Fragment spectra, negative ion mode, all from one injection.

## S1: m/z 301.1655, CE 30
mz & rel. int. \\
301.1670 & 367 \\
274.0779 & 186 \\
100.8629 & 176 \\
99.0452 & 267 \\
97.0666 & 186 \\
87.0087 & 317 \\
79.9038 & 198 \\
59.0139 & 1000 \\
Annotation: Composition C15H25O6-; not identified further. RT = 9.4 min.
Peaks: m/z 301.1670 precursor; m/z 99.0452 C5H7O2-; m/z 97.0666 C6H9O-; m/z 87.0087 C3H3O3-; m/z 59.0139 C2H3O2-

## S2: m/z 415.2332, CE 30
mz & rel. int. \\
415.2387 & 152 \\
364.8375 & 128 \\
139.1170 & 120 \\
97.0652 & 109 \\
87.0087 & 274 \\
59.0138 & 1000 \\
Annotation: Composition C21H35O8-; not identified further. RT = 9.4 min.
Peaks: m/z 97.0652 C6H9O-; m/z 87.0087 C3H3O3-; m/z 59.0138 C2H3O2-

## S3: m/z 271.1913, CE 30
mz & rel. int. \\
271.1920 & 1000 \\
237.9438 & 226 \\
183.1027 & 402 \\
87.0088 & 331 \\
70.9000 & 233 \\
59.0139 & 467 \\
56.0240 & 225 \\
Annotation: Composition C15H27O4-; not identified further. RT = 9.4 min.
Peaks: m/z 271.1920 precursor; m/z 183.1027 C10H15O3- (loss of C5H12O); m/z 87.0088 C3H3O3- (loss of C12H24O); m/z 59.0139 C2H3O2-

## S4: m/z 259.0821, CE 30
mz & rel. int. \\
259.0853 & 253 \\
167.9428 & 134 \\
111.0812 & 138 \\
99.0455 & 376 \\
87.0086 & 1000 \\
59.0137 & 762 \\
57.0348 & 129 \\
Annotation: Composition C11H15O7-; not identified further. RT = 9.4 min.
Peaks: m/z 259.0853 precursor; m/z 111.0812 C7H11O- (loss of C4H4O6); m/z 99.0455 C5H7O2- (loss of C6H8O5); m/z 87.0086 C3H3O3- (loss of C8H12O4); m/z 59.0137 C2H3O2-; m/z 57.0348 C3H5O-

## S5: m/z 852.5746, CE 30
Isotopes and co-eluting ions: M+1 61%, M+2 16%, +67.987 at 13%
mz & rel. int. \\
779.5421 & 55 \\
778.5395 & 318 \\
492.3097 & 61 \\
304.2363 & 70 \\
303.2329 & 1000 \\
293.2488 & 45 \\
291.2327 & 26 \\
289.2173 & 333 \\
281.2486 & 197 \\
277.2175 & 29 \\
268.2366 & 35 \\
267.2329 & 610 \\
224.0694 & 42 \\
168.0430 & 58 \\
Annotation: [M+CH3COO]- of PC 17:1_20:4, C45H80NO8P (rule-based lipid annotation). Double-bond positions are not determined. RT = 9.4 min.
Peaks: m/z 778.5395 C44H77NO8P- (loss of C3H6O2); m/z 492.3097 C24H47NO7P-; m/z 303.2329 C20H31O2-; m/z 293.2488 C19H33O2-; m/z 289.2173 C19H29O2-; m/z 281.2486 C18H33O2-; m/z 267.2329 C17H31O2-; m/z 224.0694 C7H15NO5P-; m/z 168.0430 C4H11NO4P-

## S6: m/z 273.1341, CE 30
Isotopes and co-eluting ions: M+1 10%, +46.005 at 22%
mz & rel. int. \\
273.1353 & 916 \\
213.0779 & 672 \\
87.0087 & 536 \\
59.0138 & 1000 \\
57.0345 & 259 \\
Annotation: Composition C13H21O6-; not identified further. RT = 9.4 min.
Peaks: m/z 273.1353 precursor; m/z 87.0087 C3H3O3- (loss of C10H18O3); m/z 59.0138 C2H3O2-; m/z 57.0345 C3H5O-

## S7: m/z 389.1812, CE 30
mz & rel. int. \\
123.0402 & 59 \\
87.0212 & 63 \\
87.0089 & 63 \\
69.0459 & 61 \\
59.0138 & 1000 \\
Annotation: Composition C18H29O9-; not identified further. RT = 9.4 min.
Peaks: m/z 87.0089 C3H3O3-; m/z 59.0138 C2H3O2-

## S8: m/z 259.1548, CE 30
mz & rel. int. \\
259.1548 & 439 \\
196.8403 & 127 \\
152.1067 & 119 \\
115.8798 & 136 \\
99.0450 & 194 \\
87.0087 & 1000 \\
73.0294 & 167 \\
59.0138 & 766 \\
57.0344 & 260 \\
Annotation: Composition C13H23O5-; not identified further. RT = 9.4 min.
Peaks: m/z 259.1548 precursor; m/z 99.0450 C5H7O2- (loss of C8H16O3); m/z 87.0087 C3H3O3- (loss of C10H20O2); m/z 73.0294 C3H5O2- (loss of C10H18O3); m/z 59.0138 C2H3O2-; m/z 57.0344 C3H5O-

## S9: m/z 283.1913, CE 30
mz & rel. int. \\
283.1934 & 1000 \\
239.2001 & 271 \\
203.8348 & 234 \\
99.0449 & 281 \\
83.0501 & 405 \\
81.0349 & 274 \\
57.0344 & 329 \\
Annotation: Composition C16H27O4-; not identified further. RT = 9.4 min.
Peaks: m/z 283.1934 precursor; m/z 99.0449 C5H7O2- (loss of C11H20O2); m/z 83.0501 C5H7O-; m/z 81.0349 C5H5O-; m/z 57.0344 C3H5O-

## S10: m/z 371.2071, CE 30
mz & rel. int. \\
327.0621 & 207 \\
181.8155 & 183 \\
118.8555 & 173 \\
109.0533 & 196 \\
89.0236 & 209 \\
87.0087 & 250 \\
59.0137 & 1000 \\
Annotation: Composition C19H31O7-; not identified further. RT = 9.4 min.
Peaks: m/z 89.0236 C3H5O3-; m/z 87.0087 C3H3O3-; m/z 59.0137 C2H3O2-

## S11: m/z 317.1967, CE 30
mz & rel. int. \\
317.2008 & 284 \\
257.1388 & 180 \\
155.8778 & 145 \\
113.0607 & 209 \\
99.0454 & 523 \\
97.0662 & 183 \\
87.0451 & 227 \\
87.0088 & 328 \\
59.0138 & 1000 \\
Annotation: Composition C16H29O6-; not identified further. RT = 9.4 min.
Peaks: m/z 257.1388 C13H21O5- (loss of C3H8O); m/z 113.0607 C6H9O2-; m/z 99.0454 C5H7O2-; m/z 97.0662 C6H9O-; m/z 87.0451 C4H7O2-; m/z 87.0088 C3H3O3-; m/z 59.0138 C2H3O2-

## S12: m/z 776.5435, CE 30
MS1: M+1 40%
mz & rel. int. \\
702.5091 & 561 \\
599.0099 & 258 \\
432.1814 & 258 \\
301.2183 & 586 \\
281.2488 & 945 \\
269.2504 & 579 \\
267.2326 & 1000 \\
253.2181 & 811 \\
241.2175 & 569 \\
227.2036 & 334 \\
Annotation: PC 15:0_16:1, C39H76NO8P, [M+CH3COO]-; phosphatidylcholine by its class-specific fragments. RT = 9.4 min.
Peaks: m/z 702.5091 C38H73NO8P- (loss of C3H6O2); m/z 281.2488 C18H33O2-; m/z 267.2326 C17H31O2-; m/z 253.2181 C16H29O2-; m/z 241.2175 C15H29O2-

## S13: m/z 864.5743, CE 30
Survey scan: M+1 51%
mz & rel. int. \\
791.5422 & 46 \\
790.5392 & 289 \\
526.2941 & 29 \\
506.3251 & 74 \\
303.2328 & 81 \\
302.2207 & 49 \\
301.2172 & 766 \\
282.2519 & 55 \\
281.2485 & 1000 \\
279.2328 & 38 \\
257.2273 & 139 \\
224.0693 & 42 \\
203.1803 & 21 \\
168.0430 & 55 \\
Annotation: Level 3: PC 18:1_20:5 | C46H80NO8P | [M+CH3COO]-. Chain lengths come from the fragments; sn-positions and double-bond positions are open. RT = 9.4 min.
Peaks: m/z 790.5392 C45H77NO8P- (loss of C3H6O2); m/z 506.3251 C25H49NO7P-; m/z 303.2328 C20H31O2-; m/z 301.2172 C20H29O2-; m/z 281.2485 C18H33O2-; m/z 257.2273 C19H29-; m/z 224.0693 C7H15NO5P-; m/z 168.0430 C4H11NO4P-

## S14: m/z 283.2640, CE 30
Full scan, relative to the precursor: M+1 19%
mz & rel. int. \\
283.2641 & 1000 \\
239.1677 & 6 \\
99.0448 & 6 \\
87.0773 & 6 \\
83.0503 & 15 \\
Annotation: Composition C18H35O2-; not identified further. May be an in-source fragment. RT = 9.4 min.
Peaks: m/z 283.2641 precursor; m/z 99.0448 C5H7O2- (loss of C13H28); m/z 83.0503 C5H7O-

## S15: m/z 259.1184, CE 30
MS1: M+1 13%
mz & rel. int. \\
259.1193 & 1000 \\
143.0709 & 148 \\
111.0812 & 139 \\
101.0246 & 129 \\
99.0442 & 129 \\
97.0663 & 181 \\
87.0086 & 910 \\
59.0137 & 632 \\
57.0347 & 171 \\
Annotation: Composition C12H19O6-; not identified further. RT = 9.4 min.
Peaks: m/z 259.1193 precursor; m/z 143.0709 C7H11O3- (loss of C5H8O3); m/z 111.0812 C7H11O- (loss of C5H8O5); m/z 101.0246 C4H5O3- (loss of C8H14O3); m/z 99.0442 C5H7O2- (loss of C7H12O4); m/z 97.0663 C6H9O- (loss of C6H10O5); m/z 87.0086 C3H3O3- (loss of C9H16O3); m/z 59.0137 C2H3O2-; m/z 57.0347 C3H5O-

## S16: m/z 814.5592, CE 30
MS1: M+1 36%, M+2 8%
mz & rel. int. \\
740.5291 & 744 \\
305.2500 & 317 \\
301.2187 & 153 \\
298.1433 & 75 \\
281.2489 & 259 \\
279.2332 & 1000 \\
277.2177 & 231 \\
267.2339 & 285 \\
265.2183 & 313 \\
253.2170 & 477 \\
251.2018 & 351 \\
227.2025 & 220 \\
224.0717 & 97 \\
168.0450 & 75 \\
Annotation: Lipid PC 34:3 (C42H78NO8P, [M+CH3COO]-); chains and positions are not fixed. RT = 9.4 min.
Peaks: m/z 298.1433 C11H25NO6P-; m/z 281.2489 C18H33O2-; m/z 279.2332 C18H31O2-; m/z 277.2177 C18H29O2-; m/z 267.2339 C17H31O2-; m/z 253.2170 C16H29O2-; m/z 251.2018 C16H27O2-; m/z 227.2025 C14H27O2-; m/z 224.0717 C14H10NO2-; m/z 168.0450 C11H6NO-

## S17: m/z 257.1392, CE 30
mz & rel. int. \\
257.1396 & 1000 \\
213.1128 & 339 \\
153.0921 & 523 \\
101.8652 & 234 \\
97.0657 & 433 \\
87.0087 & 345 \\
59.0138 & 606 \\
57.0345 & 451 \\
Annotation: Composition C13H21O5-; not identified further. RT = 9.4 min.
Peaks: m/z 257.1396 precursor; m/z 213.1128 C11H17O4- (loss of C2H4O); m/z 153.0921 C9H13O2- (loss of C4H8O3); m/z 97.0657 C6H9O- (loss of C7H12O4); m/z 87.0087 C3H3O3- (loss of C10H18O2); m/z 59.0138 C2H3O2- (loss of C11H18O3); m/z 57.0345 C3H5O-

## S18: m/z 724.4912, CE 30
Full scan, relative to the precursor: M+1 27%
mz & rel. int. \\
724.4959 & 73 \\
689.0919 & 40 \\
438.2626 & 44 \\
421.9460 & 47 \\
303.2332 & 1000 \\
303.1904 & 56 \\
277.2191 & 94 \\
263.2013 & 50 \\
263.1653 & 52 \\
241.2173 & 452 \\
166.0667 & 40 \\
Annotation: Ion C40H71NO8P-, likely [M-H]- of C40H72NO8P; structure open. Likely class: Glycerophospholipids. RT = 9.4 min.
Peaks: m/z 724.4959 precursor; m/z 438.2626 C20H41NO7P-; m/z 303.2332 C20H31O2-; m/z 263.2013 C17H27O2-; m/z 263.1653 C16H23O3-; m/z 241.2173 C15H29O2-

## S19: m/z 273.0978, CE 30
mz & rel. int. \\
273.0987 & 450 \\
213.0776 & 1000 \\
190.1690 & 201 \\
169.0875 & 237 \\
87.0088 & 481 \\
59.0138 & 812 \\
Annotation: Composition C12H17O7-; not identified further. RT = 9.4 min.
Peaks: m/z 273.0987 precursor; m/z 213.0776 C10H13O5- (loss of C2H4O2); m/z 169.0875 C9H13O3- (loss of C3H4O4); m/z 87.0088 C3H3O3- (loss of C9H14O4); m/z 59.0138 C2H3O2-

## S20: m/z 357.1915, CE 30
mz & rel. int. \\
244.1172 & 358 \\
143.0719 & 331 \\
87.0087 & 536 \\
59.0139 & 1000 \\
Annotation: Composition C18H29O7-; not identified further. RT = 9.4 min.
Peaks: m/z 143.0719 C7H11O3-; m/z 87.0087 C3H3O3-; m/z 59.0139 C2H3O2-

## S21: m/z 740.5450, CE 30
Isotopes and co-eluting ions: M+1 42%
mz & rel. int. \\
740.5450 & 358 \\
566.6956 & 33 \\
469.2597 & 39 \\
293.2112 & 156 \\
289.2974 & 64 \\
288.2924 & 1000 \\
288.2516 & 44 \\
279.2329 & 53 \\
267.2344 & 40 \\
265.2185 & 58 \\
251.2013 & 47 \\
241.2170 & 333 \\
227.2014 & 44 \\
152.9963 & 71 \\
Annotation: No annotation. RT = 9.4 min

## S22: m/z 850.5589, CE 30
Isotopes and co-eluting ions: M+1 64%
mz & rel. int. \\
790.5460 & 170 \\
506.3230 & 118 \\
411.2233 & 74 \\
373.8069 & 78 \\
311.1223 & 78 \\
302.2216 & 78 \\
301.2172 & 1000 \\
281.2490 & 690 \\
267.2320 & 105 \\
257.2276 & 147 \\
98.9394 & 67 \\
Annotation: Ion C47H81NO10P-, likely [M+HCOO]- of C46H80NO8P; structure open. Likely class: Glycerophospholipids. RT = 9.4 min.
Peaks: m/z 301.2172 C20H29O2-; m/z 281.2490 C18H33O2-; m/z 267.2320 C17H31O2-; m/z 257.2276 C19H29-

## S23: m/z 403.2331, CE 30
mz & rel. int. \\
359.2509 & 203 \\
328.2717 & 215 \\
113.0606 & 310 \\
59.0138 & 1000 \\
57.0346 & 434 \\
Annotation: Composition C20H35O8-; not identified further. RT = 9.5 min.
Peaks: m/z 113.0606 C6H9O2-; m/z 59.0138 C2H3O2-; m/z 57.0346 C3H5O-

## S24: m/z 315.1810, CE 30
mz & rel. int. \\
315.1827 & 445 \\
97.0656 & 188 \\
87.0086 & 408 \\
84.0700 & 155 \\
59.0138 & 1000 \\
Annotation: Composition C16H27O6-; not identified further. RT = 9.5 min.
Peaks: m/z 315.1827 precursor; m/z 97.0656 C6H9O-; m/z 87.0086 C3H3O3-; m/z 59.0138 C2H3O2-

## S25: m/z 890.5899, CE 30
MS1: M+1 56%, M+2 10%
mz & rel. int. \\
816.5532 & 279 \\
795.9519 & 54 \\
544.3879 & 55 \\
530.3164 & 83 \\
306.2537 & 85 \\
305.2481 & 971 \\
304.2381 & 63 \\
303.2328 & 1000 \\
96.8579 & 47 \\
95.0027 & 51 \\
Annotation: phosphatidylcholine; PC 20:3_20:4; C48H82NO8P; [M+CH3COO]-. RT = 9.5 min.
Peaks: m/z 816.5532 C47H79NO8P- (loss of C3H6O2); m/z 305.2481 C20H33O2-; m/z 303.2328 C20H31O2-

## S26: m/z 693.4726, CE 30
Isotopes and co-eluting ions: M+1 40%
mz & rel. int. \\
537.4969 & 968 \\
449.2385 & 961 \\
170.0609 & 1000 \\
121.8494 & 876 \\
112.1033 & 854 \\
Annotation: Unknown. RT = 9.5 min

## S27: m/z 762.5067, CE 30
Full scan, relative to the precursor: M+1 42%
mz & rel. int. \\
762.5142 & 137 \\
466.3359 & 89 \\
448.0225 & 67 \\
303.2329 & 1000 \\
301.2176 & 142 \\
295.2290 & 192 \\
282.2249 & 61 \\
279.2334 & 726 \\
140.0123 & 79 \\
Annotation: Lipid: PE 18:2_20:4 (C43H74NO8P, [M-H]-). Chain lengths come from the fragments; sn-positions and double-bond positions are open. RT = 9.5 min.
Peaks: m/z 762.5142 precursor; m/z 303.2329 C20H31O2-; m/z 301.2176 C20H29O2-; m/z 279.2334 C18H31O2-; m/z 140.0123 C2H7NO4P-

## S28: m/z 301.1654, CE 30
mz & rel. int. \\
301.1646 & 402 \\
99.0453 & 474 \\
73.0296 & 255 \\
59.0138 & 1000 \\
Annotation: Composition C15H25O6-; not identified further. RT = 9.5 min.
Peaks: m/z 301.1646 precursor; m/z 99.0453 C5H7O2-; m/z 73.0296 C3H5O2-; m/z 59.0138 C2H3O2-

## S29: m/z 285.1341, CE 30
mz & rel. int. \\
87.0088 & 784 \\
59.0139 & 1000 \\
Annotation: Composition C14H21O6-; not identified further. RT = 9.5 min.
Peaks: m/z 87.0088 C3H3O3- (loss of C11H18O3); m/z 59.0139 C2H3O2-

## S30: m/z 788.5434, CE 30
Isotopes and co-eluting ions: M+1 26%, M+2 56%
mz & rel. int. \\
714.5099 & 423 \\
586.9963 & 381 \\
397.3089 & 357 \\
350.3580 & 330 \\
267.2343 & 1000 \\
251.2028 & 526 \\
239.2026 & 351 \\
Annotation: phosphatidylcholine; PC 15:1_17:1; C40H76NO8P; [M+CH3COO]-. RT = 9.5 min.
Peaks: m/z 397.3089 C20H46O5P-

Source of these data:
Acquired on: Thermo Orbitrap ID-X Tribrid
Study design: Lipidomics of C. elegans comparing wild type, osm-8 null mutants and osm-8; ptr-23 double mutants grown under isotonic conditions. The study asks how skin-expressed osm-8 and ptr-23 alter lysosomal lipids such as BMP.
Method: negative mode lipidomics, C18
Run type: pooled QC
Sample: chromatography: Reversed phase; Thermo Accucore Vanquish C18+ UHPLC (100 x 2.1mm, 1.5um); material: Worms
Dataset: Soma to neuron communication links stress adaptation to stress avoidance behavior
